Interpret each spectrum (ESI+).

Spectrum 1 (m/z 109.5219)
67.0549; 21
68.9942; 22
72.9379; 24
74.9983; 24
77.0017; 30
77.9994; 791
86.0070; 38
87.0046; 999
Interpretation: Unknown. Observed at 8.6 min.

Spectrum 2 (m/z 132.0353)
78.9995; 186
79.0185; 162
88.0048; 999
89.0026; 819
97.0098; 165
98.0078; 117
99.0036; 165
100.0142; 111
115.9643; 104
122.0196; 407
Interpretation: No annotation. Observed at 8.6 min.

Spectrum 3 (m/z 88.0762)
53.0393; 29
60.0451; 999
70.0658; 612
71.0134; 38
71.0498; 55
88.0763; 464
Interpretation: Ion C4H10NO+, likely [M+H]+ of C4H9NO; structure open. Observed at 8.6 min.
Chance of each structure for C4H9NO [M+H]+: N-ethylacetamide, CCNC(C)=O (0.43); 3-methylazetidin-2-ol, CC1CNC1O (0.06); 1-methylazetidin-2-ol, CN1CCC1O (0.06); 2-methylazetidin-2-ol, CC1(O)CCN1 (0.04); none of these (0.41)
Fragment ions: 88.0763 C4H10NO+ (precursor); 71.0498 C4H7O+ loss of NH3; 70.0658 C4H8N+ loss of H2O; 60.0451 C2H6NO+ loss of C2H4

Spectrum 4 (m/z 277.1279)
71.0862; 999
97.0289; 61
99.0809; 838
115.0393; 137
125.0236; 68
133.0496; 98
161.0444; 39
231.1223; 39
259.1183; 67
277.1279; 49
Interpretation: Ion formula C12H21O7+; adduct and structure open. Observed at 8.6 min.
Fragment ions: 277.1279 C12H21O7+ (precursor); 259.1183 C12H19O6+ loss of H2O; 133.0496 C5H9O4+ loss of C7H12O3; 125.0236 C6H5O3+ loss of C6H16O4; 115.0393 C5H7O3+ loss of C7H14O4; 99.0809 C6H11O+ loss of C6H10O6; 97.0289 C5H5O2+ loss of C7H16O5; 71.0862 C5H11+

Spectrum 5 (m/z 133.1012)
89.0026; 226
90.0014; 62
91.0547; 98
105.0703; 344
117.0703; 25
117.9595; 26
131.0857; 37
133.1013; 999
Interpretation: Ion formula C10H13+; adduct and structure open. Observed at 8.7 min.
Fragment ions: 133.1013 C10H13+ (precursor); 117.0703 C9H9+ loss of CH4; 105.0703 C8H9+ loss of C2H4; 91.0547 C7H7+ loss of C3H6

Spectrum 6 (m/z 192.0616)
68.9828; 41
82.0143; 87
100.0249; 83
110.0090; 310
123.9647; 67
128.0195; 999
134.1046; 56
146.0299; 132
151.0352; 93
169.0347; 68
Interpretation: Unassigned. Observed at 8.7 min.

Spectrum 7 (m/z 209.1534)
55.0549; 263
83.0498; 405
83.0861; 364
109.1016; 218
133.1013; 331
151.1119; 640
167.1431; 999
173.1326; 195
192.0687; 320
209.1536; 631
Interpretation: Ion formula C13H21O2+; adduct and structure open. Observed at 8.8 min.
Fragment ions: 209.1536 C13H21O2+ (precursor); 173.1326 C13H17+ loss of 2 H2O; 167.1431 C11H19O+ loss of C2H2O; 151.1119 C10H15O+ loss of C3H6O; 133.1013 C10H13+ loss of C3H8O2; 109.1016 C8H13+ loss of C5H8O2; 83.0861 C6H11+ loss of C7H10O2; 83.0498 C5H7O+ loss of C8H14O; 55.0549 C4H7+ loss of C9H14O2

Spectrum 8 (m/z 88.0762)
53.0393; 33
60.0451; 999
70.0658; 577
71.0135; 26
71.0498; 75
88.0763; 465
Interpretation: Ion C4H10NO+, likely [M+H]+ of C4H9NO; structure open. Observed at 8.8 min.
Chance of each structure for C4H9NO [M+H]+: N-ethylacetamide, CCNC(C)=O (0.43); 3-methylazetidin-2-ol, CC1CNC1O (0.06); 1-methylazetidin-2-ol, CN1CCC1O (0.06); 2-methylazetidin-2-ol, CC1(O)CCN1 (0.04); none of these (0.41)
Fragment ions: 88.0763 C4H10NO+ (precursor); 71.0498 C4H7O+ loss of NH3; 70.0658 C4H8N+ loss of H2O; 60.0451 C2H6NO+ loss of C2H4

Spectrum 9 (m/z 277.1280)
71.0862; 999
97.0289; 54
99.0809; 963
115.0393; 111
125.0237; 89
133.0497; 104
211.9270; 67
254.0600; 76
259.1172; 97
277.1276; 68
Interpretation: Ion formula C12H21O7+; adduct and structure open. Observed at 8.8 min.
Fragment ions: 277.1276 C12H21O7+ (precursor); 133.0497 C5H9O4+ loss of C7H12O3; 125.0237 C6H5O3+ loss of C6H16O4; 115.0393 C5H7O3+ loss of C7H14O4; 99.0809 C6H11O+ loss of C6H10O6; 97.0289 C5H5O2+ loss of C7H16O5; 71.0862 C5H11+

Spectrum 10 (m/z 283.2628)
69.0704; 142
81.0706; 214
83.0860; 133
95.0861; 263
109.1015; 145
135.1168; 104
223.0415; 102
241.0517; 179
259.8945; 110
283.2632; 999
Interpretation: Ion formula C18H35O2+; adduct and structure open. Observed at 8.8 min.
Fragment ions: 283.2632 C18H35O2+ (precursor); 135.1168 C10H15+ loss of C8H20O2; 109.1015 C8H13+ loss of C10H22O2; 95.0861 C7H11+ loss of C11H24O2; 83.0860 C6H11+; 81.0706 C6H9+; 69.0704 C5H9+

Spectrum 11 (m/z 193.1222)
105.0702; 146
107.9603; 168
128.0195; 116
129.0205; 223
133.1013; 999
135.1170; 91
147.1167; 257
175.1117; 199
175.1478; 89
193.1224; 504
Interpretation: Ion formula C12H17O2+; adduct and structure open. Observed at 8.9 min.
Fragment ions: 193.1224 C12H17O2+ (precursor); 175.1117 C12H15O+ loss of H2O; 147.1167 C11H15+ loss of CH2O2; 135.1170 C10H15+ loss of C2H2O2; 133.1013 C10H13+ loss of C2H4O2; 105.0702 C8H9+ loss of C4H8O2

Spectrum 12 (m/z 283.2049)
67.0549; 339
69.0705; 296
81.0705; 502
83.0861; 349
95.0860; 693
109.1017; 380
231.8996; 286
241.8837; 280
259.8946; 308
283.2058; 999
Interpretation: Best ion formula, uncertain: C20H27O+. Observed at 8.9 min.
Fragment ions: 283.2058 C20H27O+ (precursor); 109.1017 C8H13+ loss of C12H14O; 95.0860 C7H11+ loss of C13H16O; 83.0861 C6H11+; 81.0705 C6H9+; 69.0705 C5H9+; 67.0549 C5H7+

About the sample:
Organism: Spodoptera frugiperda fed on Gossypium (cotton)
Mass spectrometer: Q Exactive
Preparation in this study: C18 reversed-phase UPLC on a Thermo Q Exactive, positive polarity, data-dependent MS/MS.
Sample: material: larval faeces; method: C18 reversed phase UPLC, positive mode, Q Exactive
Title: Massive Cotton pos gutcontent faeces
